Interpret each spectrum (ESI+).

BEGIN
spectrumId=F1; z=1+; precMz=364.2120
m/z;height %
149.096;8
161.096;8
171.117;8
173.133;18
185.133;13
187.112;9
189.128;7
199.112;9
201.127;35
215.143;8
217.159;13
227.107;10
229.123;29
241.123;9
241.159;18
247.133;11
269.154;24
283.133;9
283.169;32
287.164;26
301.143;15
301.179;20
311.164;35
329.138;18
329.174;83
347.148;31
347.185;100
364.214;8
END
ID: Likely formula C20H26O5 ([M+NH4]+, ion C20H30NO5+). Elutes at 399 s.
Fragment ions: 149.096 C10H13O+; 161.096 C11H13O+; 171.117 C13H15+; 173.133 C13H17+; 185.133 C14H17+; 187.112 C13H15O+; 189.128 C13H17O+; 199.112 C14H15O+; 201.127 C14H17O+; 215.143 C15H19O+; 217.159 C15H21O+; 229.123 C15H17O2+; 241.159 C17H21O+; 247.133 C15H19O3+; 269.154 C18H21O2+ (loss of C2H9NO3); 283.133 C18H19O3+ (loss of C2H11NO2); 283.169 C19H23O2+ (loss of CH7NO3); 287.164 C18H23O3+ (loss of C2H7NO2); 301.143 C18H21O4+ (loss of C2H9NO); 301.179 C19H25O3+ (loss of CH5NO2); 311.164 C20H23O3+ (loss of 2 H2O + NH3); 329.174 C20H25O4+ (loss of H2O + NH3); 347.185 C20H27O5+ (loss of NH3); 364.214 C20H30NO5+ (precursor)

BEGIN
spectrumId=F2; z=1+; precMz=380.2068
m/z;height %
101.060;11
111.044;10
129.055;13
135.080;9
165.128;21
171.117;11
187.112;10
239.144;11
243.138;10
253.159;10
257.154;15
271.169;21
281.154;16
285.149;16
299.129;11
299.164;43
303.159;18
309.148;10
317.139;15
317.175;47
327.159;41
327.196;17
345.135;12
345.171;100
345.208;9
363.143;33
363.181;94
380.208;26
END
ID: Likely formula C20H26O6 ([M+NH4]+, ion C20H30NO6+). Elutes at 400 s.
Fragment ions: 101.060 C5H9O2+; 111.044 C6H7O2+; 129.055 C6H9O3+; 135.080 C9H11O+; 165.128 C11H17O+; 171.117 C13H15+; 187.112 C13H15O+; 239.144 C17H19O+; 243.138 C16H19O2+; 253.159 C18H21O+; 257.154 C17H21O2+; 271.169 C18H23O2+; 281.154 C19H21O2+ (loss of CH9NO4); 285.149 C18H21O3+ (loss of C2H9NO3); 299.129 C18H19O4+ (loss of C2H11NO2); 299.164 C19H23O3+ (loss of CH7NO3); 303.159 C18H23O4+ (loss of C2H7NO2); 309.148 C20H21O3+ (loss of H9NO3); 317.139 C18H21O5+ (loss of C2H9NO); 317.175 C19H25O4+ (loss of CH5NO2); 327.159 C20H23O4+ (loss of 2 H2O + NH3); 345.171 C20H25O5+ (loss of H2O + NH3); 363.181 C20H27O6+ (loss of NH3); 380.208 C20H30NO6+ (precursor)

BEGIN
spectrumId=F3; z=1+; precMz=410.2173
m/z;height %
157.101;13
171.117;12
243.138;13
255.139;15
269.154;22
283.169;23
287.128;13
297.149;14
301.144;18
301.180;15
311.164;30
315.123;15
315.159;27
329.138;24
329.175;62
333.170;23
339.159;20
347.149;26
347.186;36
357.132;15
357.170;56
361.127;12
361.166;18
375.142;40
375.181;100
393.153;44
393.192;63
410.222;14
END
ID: Likely formula C21H28O7 ([M+NH4]+, ion C21H32NO7+). Elutes at 400 s.
Fragment ions: 157.101 C12H13+; 171.117 C13H15+; 243.138 C16H19O2+; 269.154 C18H21O2+; 283.169 C19H23O2+; 297.149 C19H21O3+; 301.144 C18H21O4+; 301.180 C19H25O3+; 311.164 C20H23O3+ (loss of CH9NO4); 315.123 C18H19O5+ (loss of C3H13NO2); 315.159 C19H23O4+ (loss of C2H9NO3); 329.138 C19H21O5+ (loss of C2H11NO2); 329.175 C20H25O4+ (loss of CH7NO3); 333.170 C19H25O5+ (loss of C2H7NO2); 339.159 C21H23O4+ (loss of H9NO3); 347.149 C19H23O6+ (loss of C2H9NO); 347.186 C20H27O5+ (loss of CH5NO2); 357.170 C21H25O5+ (loss of 2 H2O + NH3); 375.181 C21H27O6+ (loss of H2O + NH3); 393.192 C21H29O7+ (loss of NH3); 410.222 C21H32NO7+ (precursor)

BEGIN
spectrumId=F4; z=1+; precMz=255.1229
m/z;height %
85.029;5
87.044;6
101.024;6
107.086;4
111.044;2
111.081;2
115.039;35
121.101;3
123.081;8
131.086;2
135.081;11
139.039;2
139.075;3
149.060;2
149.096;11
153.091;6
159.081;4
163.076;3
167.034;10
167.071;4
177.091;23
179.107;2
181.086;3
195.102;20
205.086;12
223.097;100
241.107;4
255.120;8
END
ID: Likely formula C13H18O5 ([M+H]+, ion C13H19O5+). Elutes at 401 s.
Fragment ions: 85.029 C4H5O2+; 87.044 C4H7O2+; 101.024 C4H5O3+; 115.039 C5H7O3+; 123.081 C8H11O+; 135.081 C9H11O+; 149.096 C10H13O+; 153.091 C9H13O2+; 159.081 C11H11O+ (loss of C2H8O4); 167.034 C8H7O4+ (loss of C5H12O); 167.071 C9H11O3+ (loss of C4H8O2); 177.091 C11H13O2+ (loss of C2H6O3); 195.102 C11H15O3+ (loss of C2H4O2); 205.086 C12H13O3+ (loss of CH6O2); 223.097 C12H15O4+ (loss of CH4O)

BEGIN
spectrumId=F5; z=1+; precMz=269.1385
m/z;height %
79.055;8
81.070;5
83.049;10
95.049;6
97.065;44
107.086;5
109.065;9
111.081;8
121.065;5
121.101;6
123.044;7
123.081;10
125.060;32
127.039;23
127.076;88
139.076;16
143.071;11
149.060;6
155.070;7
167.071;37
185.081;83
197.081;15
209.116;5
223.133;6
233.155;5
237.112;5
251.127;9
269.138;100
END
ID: Composition C14H21O5+; not identified further. Elutes at 402 s.
Fragment ions: 79.055 C6H7+; 81.070 C6H9+; 83.049 C5H7O+; 95.049 C6H7O+; 97.065 C6H9O+; 107.086 C8H11+; 109.065 C7H9O+; 111.081 C7H11O+; 121.065 C8H9O+; 121.101 C9H13+; 123.044 C7H7O2+; 123.081 C8H11O+; 125.060 C7H9O2+; 127.039 C6H7O3+; 127.076 C7H11O2+; 139.076 C8H11O2+; 143.071 C7H11O3+; 149.060 C9H9O2+; 155.070 C8H11O3+; 167.071 C9H11O3+; 185.081 C9H13O4+ (loss of C5H8O); 197.081 C10H13O4+ (loss of C4H8O); 223.133 C13H19O3+ (loss of CH2O2); 237.112 C13H17O4+ (loss of CH4O); 251.127 C14H19O4+ (loss of H2O); 269.138 C14H21O5+ (precursor)

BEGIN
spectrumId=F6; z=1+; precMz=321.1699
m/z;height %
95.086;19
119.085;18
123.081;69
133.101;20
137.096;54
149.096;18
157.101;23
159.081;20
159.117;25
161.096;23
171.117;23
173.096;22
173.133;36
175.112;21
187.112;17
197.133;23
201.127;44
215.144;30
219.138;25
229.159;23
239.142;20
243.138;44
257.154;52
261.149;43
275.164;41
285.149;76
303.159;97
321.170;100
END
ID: Composition C18H25O5+; not identified further. Elutes at 404 s.
Fragment ions: 95.086 C7H11+; 119.085 C9H11+; 123.081 C8H11O+; 133.101 C10H13+; 137.096 C9H13O+; 149.096 C10H13O+; 157.101 C12H13+; 159.081 C11H11O+; 159.117 C12H15+; 161.096 C11H13O+; 171.117 C13H15+; 173.096 C12H13O+; 173.133 C13H17+; 175.112 C12H15O+; 187.112 C13H15O+; 197.133 C15H17+; 201.127 C14H17O+; 215.144 C15H19O+; 219.138 C14H19O2+; 229.159 C16H21O+ (loss of C2H4O4); 239.142 C17H19O+ (loss of CH6O4); 243.138 C16H19O2+ (loss of C2H6O3); 257.154 C17H21O2+ (loss of CH2O2 + H2O); 261.149 C16H21O3+ (loss of C2H4O2); 275.164 C17H23O3+ (loss of CH2O2); 285.149 C18H21O3+ (loss of 2 H2O); 303.159 C18H23O4+ (loss of H2O); 321.170 C18H25O5+ (precursor)

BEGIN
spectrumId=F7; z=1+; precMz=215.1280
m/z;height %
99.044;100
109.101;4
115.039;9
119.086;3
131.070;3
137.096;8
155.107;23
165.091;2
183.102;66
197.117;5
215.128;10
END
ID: Composition C11H19O4+; not identified further. Class: Keto acids and derivatives. Elutes at 405 s.
Fragment ions: 99.044 C5H7O2+; 115.039 C5H7O3+; 137.096 C9H13O+ (loss of C2H6O3); 155.107 C9H15O2+ (loss of C2H4O2); 183.102 C10H15O3+ (loss of CH4O); 197.117 C11H17O3+ (loss of H2O); 215.128 C11H19O4+ (precursor)

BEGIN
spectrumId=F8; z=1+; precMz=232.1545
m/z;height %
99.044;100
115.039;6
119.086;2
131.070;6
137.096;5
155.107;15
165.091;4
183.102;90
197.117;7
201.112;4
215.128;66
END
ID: Composition C11H22NO4+; not identified further. Class: Keto acids and derivatives. Elutes at 405 s.
Fragment ions: 99.044 C5H7O2+; 115.039 C5H7O3+; 131.070 C6H11O3+; 137.096 C9H13O+ (loss of C2H9NO3); 155.107 C9H15O2+ (loss of C2H7NO2); 183.102 C10H15O3+ (loss of CH7NO); 197.117 C11H17O3+ (loss of H2O + NH3); 215.128 C11H19O4+ (loss of NH3)

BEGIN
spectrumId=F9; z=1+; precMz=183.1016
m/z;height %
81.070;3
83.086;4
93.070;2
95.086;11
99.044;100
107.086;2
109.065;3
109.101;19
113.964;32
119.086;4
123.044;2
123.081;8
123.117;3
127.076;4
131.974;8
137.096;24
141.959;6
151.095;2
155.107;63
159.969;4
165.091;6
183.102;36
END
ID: Composition C10H15O3+; not identified further. Elutes at 407 s.
Fragment ions: 83.086 C6H11+; 95.086 C7H11+ (loss of C3H4O3); 99.044 C5H7O2+ (loss of C5H8O); 109.101 C8H13+ (loss of C2H2O3); 123.081 C8H11O+ (loss of C2H4O2); 137.096 C9H13O+ (loss of CH2O2); 155.107 C9H15O2+ (loss of CO); 165.091 C10H13O2+ (loss of H2O); 183.102 C10H15O3+ (precursor)

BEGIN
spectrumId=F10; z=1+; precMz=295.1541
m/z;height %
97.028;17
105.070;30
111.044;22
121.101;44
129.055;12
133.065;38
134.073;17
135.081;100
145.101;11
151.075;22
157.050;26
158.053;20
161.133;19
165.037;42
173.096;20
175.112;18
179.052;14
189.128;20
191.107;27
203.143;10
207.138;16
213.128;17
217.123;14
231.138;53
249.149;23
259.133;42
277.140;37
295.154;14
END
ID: Likely formula C16H22O5 ([M+H]+, ion C16H23O5+). Elutes at 408 s.
Fragment ions: 97.028 C5H5O2+; 105.070 C8H9+; 111.044 C6H7O2+; 121.101 C9H13+; 129.055 C6H9O3+; 133.065 C9H9O+; 134.073 C9H10O+•; 135.081 C9H11O+; 145.101 C11H13+; 151.075 C9H11O2+; 157.050 C7H9O4+; 161.133 C12H17+; 173.096 C12H13O+; 175.112 C12H15O+; 189.128 C13H17O+; 191.107 C12H15O2+; 203.143 C14H19O+ (loss of C2H4O4); 207.138 C13H19O2+ (loss of C3H4O3); 213.128 C15H17O+ (loss of CH6O4); 217.123 C14H17O2+ (loss of C2H6O3); 231.138 C15H19O2+ (loss of CH2O2 + H2O); 249.149 C15H21O3+ (loss of CH2O2); 259.133 C16H19O3+ (loss of 2 H2O); 295.154 C16H23O5+ (precursor)

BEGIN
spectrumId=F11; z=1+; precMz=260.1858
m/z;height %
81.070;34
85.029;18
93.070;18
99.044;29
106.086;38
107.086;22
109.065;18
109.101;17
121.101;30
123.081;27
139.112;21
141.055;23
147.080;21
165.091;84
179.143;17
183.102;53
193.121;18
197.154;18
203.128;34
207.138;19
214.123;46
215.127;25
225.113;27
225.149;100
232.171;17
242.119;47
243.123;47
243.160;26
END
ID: Composition C13H26NO4+; not identified further. Elutes at 408 s.
Fragment ions: 81.070 C6H9+; 85.029 C4H5O2+; 93.070 C7H9+; 99.044 C5H7O2+; 107.086 C8H11+; 109.065 C7H9O+; 109.101 C8H13+; 121.101 C9H13+; 123.081 C8H11O+; 139.112 C9H15O+; 141.055 C7H9O3+; 147.080 C10H11O+; 165.091 C10H13O2+ (loss of C3H13NO2); 179.143 C12H19O+ (loss of CH7NO3); 183.102 C10H15O3+ (loss of C3H11NO); 197.154 C12H21O2+ (loss of CH5NO2); 203.128 C10H19O4+ (loss of C3H7N); 207.138 C13H19O2+ (loss of 2 H2O + NH3); 225.149 C13H21O3+ (loss of H2O + NH3)

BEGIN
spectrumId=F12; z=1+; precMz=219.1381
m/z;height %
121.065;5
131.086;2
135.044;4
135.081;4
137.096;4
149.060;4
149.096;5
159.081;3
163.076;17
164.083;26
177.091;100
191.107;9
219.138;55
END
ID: Composition C14H19O2+; not identified further. Elutes at 409 s.
Ranked candidates for C14H18O2 [M+H]+: 2,2,7,7-tetramethyl-3,6-dihydrofuro[3,2-g][1]benzofuran, CC1(C)Cc2ccc3c(c2O1)OC(C)(C)C3 (9%); 3,8-dimethyl-2,3,4,7,8,9-hexahydropyrano[2,3-g]chromene, CC1COc2cc3c(cc2C1)OCC(C)C3 (5%); 2,2-dimethyl-7-(2-methylprop-2-enoxy)-3H-1-benzofuran, C=C(C)COc1cccc2c1OC(C)(C)C2 (4%); none of these (82%)
Fragment ions: 121.065 C8H9O+ (loss of C6H10O); 135.044 C8H7O2+ (loss of C6H12); 149.096 C10H13O+ (loss of C4H6O); 163.076 C10H11O2+ (loss of C4H8); 164.083 C10H12O2+•; 177.091 C11H13O2+ (loss of C3H6); 191.107 C12H15O2+ (loss of C2H4); 219.138 C14H19O2+ (precursor)

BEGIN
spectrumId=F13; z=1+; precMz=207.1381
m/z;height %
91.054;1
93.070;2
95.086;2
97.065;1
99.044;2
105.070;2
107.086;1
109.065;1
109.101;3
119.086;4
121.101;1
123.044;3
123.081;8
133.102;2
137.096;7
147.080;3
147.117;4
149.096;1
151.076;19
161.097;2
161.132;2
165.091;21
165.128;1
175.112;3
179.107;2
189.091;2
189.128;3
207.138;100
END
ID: Composition C13H19O2+; not identified further. Possibly an in-source product of F10. Elutes at 410 s.
Fragment ions: 91.054 C7H7+; 93.070 C7H9+; 95.086 C7H11+; 97.065 C6H9O+; 99.044 C5H7O2+; 105.070 C8H9+; 107.086 C8H11+; 109.065 C7H9O+ (loss of C6H10O); 109.101 C8H13+ (loss of C5H6O2); 119.086 C9H11+ (loss of C4H8O2); 121.101 C9H13+ (loss of C4H6O2); 123.044 C7H7O2+ (loss of C6H12); 123.081 C8H11O+ (loss of C5H8O); 133.102 C10H13+ (loss of C3H6O2); 137.096 C9H13O+ (loss of C4H6O); 147.080 C10H11O+ (loss of C3H8O); 147.117 C11H15+ (loss of C2H4O2); 149.096 C10H13O+ (loss of C3H6O); 151.076 C9H11O2+ (loss of C4H8); 161.097 C11H13O+ (loss of C2H6O); 161.132 C12H17+ (loss of CH2O2); 165.091 C10H13O2+ (loss of C3H6); 165.128 C11H17O+ (loss of C2H2O); 175.112 C12H15O+ (loss of CH4O); 179.107 C11H15O2+ (loss of C2H4); 189.128 C13H17O+ (loss of H2O); 207.138 C13H19O2+ (precursor)

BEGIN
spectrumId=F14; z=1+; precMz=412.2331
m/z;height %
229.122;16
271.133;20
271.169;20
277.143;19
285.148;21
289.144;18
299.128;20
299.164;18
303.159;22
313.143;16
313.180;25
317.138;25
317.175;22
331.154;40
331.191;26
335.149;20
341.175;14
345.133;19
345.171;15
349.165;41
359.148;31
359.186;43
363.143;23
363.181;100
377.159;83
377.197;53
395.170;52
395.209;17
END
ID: Likely formula C21H30O7 ([M+NH4]+, ion C21H34NO7+). Elutes at 410 s.
Fragment ions: 271.169 C18H23O2+; 277.143 C16H21O4+; 285.148 C18H21O3+; 299.128 C18H19O4+; 299.164 C19H23O3+; 303.159 C18H23O4+; 313.143 C19H21O4+ (loss of C2H13NO3); 313.180 C20H25O3+ (loss of CH9NO4); 317.138 C18H21O5+ (loss of C3H13NO2); 317.175 C19H25O4+ (loss of C2H9NO3); 331.154 C19H23O5+ (loss of C2H11NO2); 331.191 C20H27O4+ (loss of CH7NO3); 335.149 C18H23O6+ (loss of C3H11NO); 341.175 C21H25O4+ (loss of H9NO3); 345.171 C20H25O5+ (loss of CH9NO2); 349.165 C19H25O6+ (loss of C2H9NO); 359.186 C21H27O5+ (loss of 2 H2O + NH3); 363.181 C20H27O6+ (loss of CH7NO)

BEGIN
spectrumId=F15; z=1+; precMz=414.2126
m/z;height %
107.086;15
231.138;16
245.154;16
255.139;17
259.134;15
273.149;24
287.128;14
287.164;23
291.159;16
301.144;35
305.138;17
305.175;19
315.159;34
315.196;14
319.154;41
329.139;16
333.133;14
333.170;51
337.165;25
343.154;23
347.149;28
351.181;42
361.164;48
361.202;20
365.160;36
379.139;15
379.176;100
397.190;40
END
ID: Likely formula C20H28O8 ([M+NH4]+, ion C20H32NO8+). Elutes at 412 s.
Fragment ions: 107.086 C8H11+; 231.138 C15H19O2+; 245.154 C16H21O2+; 255.139 C17H19O2+; 273.149 C17H21O3+; 287.128 C17H19O4+; 287.164 C18H23O3+; 291.159 C17H23O4+; 301.144 C18H21O4+; 305.138 C17H21O5+; 305.175 C18H25O4+; 315.159 C19H23O4+ (loss of CH9NO4); 319.154 C18H23O5+ (loss of C2H9NO3); 329.139 C19H21O5+ (loss of CH11NO3); 333.170 C19H25O5+ (loss of CH7NO3); 337.165 C18H25O6+ (loss of C2H7NO2); 343.154 C20H23O5+ (loss of H9NO3); 347.149 C19H23O6+ (loss of CH9NO2); 351.181 C19H27O6+ (loss of CH5NO2); 361.164 C20H25O6+ (loss of 2 H2O + NH3); 365.160 C19H25O7+ (loss of CH7NO); 379.176 C20H27O7+ (loss of H2O + NH3)

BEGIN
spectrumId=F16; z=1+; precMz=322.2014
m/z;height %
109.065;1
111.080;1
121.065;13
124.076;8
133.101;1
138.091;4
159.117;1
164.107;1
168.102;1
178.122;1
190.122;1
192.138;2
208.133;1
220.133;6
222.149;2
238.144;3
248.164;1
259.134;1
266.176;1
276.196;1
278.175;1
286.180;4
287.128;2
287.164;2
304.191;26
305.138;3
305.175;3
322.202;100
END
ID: Composition C18H28NO4+; not identified further. Elutes at 412 s.
Fragment ions: 109.065 C7H9O+; 121.065 C8H9O+; 124.076 C7H10NO+; 138.091 C8H12NO+; 164.107 C10H14NO+; 168.102 C9H14NO2+; 178.122 C11H16NO+; 190.122 C12H16NO+; 192.138 C12H18NO+; 208.133 C12H18NO2+; 220.133 C13H18NO2+; 222.149 C13H20NO2+; 238.144 C13H20NO3+ (loss of C5H8O); 259.134 C16H19O3+ (loss of C2H9NO); 266.176 C15H24NO3+ (loss of C3H4O); 276.196 C17H26NO2+ (loss of CH2O2); 278.175 C16H24NO3+ (loss of C2H4O); 286.180 C18H24NO2+ (loss of 2 H2O); 287.164 C18H23O3+ (loss of H2O + NH3); 304.191 C18H26NO3+ (loss of H2O); 305.175 C18H25O4+ (loss of NH3); 322.202 C18H28NO4+ (precursor)

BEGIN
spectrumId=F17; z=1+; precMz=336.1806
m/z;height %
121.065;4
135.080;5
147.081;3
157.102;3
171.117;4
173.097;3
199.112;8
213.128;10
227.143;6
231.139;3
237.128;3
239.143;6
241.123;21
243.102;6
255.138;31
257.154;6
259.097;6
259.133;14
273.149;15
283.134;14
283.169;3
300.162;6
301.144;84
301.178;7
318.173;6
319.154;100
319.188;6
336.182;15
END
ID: Composition C18H26NO5+; not identified further. Elutes at 412 s.
Fragment ions: 135.080 C9H11O+; 199.112 C14H15O+; 213.128 C15H17O+; 227.143 C16H19O+; 239.143 C17H19O+ (loss of CH7NO4); 241.123 C16H17O2+ (loss of C2H9NO3); 243.102 C15H15O3+ (loss of C3H11NO2); 255.138 C17H19O2+ (loss of CH7NO3); 257.154 C17H21O2+ (loss of CH5NO3); 259.097 C15H15O4+ (loss of C3H11NO); 259.133 C16H19O3+ (loss of C2H7NO2); 273.149 C17H21O3+ (loss of CH5NO2); 283.134 C18H19O3+ (loss of 2 H2O + NH3); 301.144 C18H21O4+ (loss of H2O + NH3); 319.154 C18H23O5+ (loss of NH3); 336.182 C18H26NO5+ (precursor)

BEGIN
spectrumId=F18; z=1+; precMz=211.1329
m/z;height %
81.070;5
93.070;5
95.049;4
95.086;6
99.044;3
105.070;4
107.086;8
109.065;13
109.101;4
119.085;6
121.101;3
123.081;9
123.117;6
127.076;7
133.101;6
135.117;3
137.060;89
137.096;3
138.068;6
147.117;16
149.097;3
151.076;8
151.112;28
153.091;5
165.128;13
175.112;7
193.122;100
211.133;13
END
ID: Likely formula C12H18O3 ([M+H]+, ion C12H19O3+). Elutes at 414 s.
Ranked candidates for C12H18O3 [M+H]+: 3-butyl-3-hydroxy-4,5,6,7-tetrahydro-2-benzofuran-1-one, CCCCC1(O)OC(=O)C2=C1CCCC2 (6%); Jasmonic acid, CCC=CCC1C(=O)CCC1CC(=O)O (4%); none of these (90%)
Fragment ions: 81.070 C6H9+; 93.070 C7H9+; 95.049 C6H7O+; 95.086 C7H11+; 105.070 C8H9+; 107.086 C8H11+; 109.065 C7H9O+; 119.085 C9H11+ (loss of C3H8O3); 123.081 C8H11O+ (loss of C4H8O2); 123.117 C9H15+ (loss of C3H4O3); 127.076 C7H11O2+ (loss of C5H8O); 133.101 C10H13+ (loss of C2H6O3); 137.060 C8H9O2+ (loss of C4H10O); 147.117 C11H15+ (loss of CH2O2 + H2O); 151.076 C9H11O2+ (loss of C3H8O); 151.112 C10H15O+ (loss of C2H4O2); 153.091 C9H13O2+ (loss of C3H6O); 165.128 C11H17O+ (loss of CH2O2); 175.112 C12H15O+ (loss of 2 H2O); 193.122 C12H17O2+ (loss of H2O); 211.133 C12H19O3+ (precursor)

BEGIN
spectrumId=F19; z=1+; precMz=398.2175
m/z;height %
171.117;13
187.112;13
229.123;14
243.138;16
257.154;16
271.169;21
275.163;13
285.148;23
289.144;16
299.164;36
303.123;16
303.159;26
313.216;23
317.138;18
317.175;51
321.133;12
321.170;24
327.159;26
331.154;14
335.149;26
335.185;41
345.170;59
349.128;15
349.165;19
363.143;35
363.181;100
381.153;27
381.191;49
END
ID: Likely formula C20H28O7 ([M+NH4]+, ion C20H32NO7+). Elutes at 414 s.
Fragment ions: 171.117 C13H15+; 187.112 C13H15O+; 257.154 C17H21O2+; 271.169 C18H23O2+; 285.148 C18H21O3+; 289.144 C17H21O4+; 299.164 C19H23O3+ (loss of CH9NO4); 303.123 C17H19O5+ (loss of C3H13NO2); 303.159 C18H23O4+ (loss of C2H9NO3); 317.138 C18H21O5+ (loss of C2H11NO2); 317.175 C19H25O4+ (loss of CH7NO3); 321.133 C17H21O6+ (loss of C3H11NO); 321.170 C18H25O5+ (loss of C2H7NO2); 327.159 C20H23O4+ (loss of H9NO3); 331.154 C19H23O5+ (loss of CH9NO2); 335.149 C18H23O6+ (loss of C2H9NO); 335.185 C19H27O5+ (loss of CH5NO2); 345.170 C20H25O5+ (loss of 2 H2O + NH3); 349.165 C19H25O6+ (loss of CH7NO); 363.181 C20H27O6+ (loss of H2O + NH3); 381.191 C20H29O7+ (loss of NH3)

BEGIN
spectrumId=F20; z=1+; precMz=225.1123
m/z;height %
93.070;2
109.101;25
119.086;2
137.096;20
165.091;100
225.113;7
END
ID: Composition C12H17O4+; not identified further. Elutes at 416 s.
Fragment ions: 109.101 C8H13+; 137.096 C9H13O+ (loss of C3H4O3); 165.091 C10H13O2+ (loss of C2H4O2); 225.113 C12H17O4+ (precursor)

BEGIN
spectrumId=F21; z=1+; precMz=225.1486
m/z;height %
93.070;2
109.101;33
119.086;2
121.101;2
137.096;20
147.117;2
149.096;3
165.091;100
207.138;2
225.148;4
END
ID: Composition C13H21O3+; not identified further. Another ion of the same compound would help confirm this. Elutes at 418 s.
Fragment ions: 109.101 C8H13+; 137.096 C9H13O+ (loss of C4H8O2); 165.091 C10H13O2+ (loss of C3H8O); 225.148 C13H21O3+ (precursor)

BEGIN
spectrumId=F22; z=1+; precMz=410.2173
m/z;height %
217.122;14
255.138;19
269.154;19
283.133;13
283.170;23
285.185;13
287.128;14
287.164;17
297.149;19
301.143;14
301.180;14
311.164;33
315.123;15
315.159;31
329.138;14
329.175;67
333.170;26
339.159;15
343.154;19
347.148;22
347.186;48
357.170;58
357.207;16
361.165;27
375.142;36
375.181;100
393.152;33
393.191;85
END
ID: Likely formula C21H28O7 ([M+NH4]+, ion C21H32NO7+). Elutes at 423 s.
Fragment ions: 217.122 C14H17O2+; 269.154 C18H21O2+; 283.133 C18H19O3+; 283.170 C19H23O2+; 285.185 C19H25O2+; 287.164 C18H23O3+; 297.149 C19H21O3+; 301.143 C18H21O4+; 301.180 C19H25O3+; 311.164 C20H23O3+ (loss of CH9NO4); 315.123 C18H19O5+ (loss of C3H13NO2); 315.159 C19H23O4+ (loss of C2H9NO3); 329.138 C19H21O5+ (loss of C2H11NO2); 329.175 C20H25O4+ (loss of CH7NO3); 333.170 C19H25O5+ (loss of C2H7NO2); 339.159 C21H23O4+ (loss of H9NO3); 343.154 C20H23O5+ (loss of CH9NO2); 347.148 C19H23O6+ (loss of C2H9NO); 347.186 C20H27O5+ (loss of CH5NO2); 357.170 C21H25O5+ (loss of 2 H2O + NH3); 361.165 C20H25O6+ (loss of CH7NO); 375.181 C21H27O6+ (loss of H2O + NH3); 393.191 C21H29O7+ (loss of NH3)

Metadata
Source given for the study: Ocean Environmental Samples
Instrument: Q Exactive
Study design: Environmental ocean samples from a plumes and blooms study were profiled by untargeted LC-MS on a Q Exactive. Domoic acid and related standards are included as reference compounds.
Method: Q Exactive LC-MS
Dataset: 220420 PlumesBlooms EnvMetabOrbi
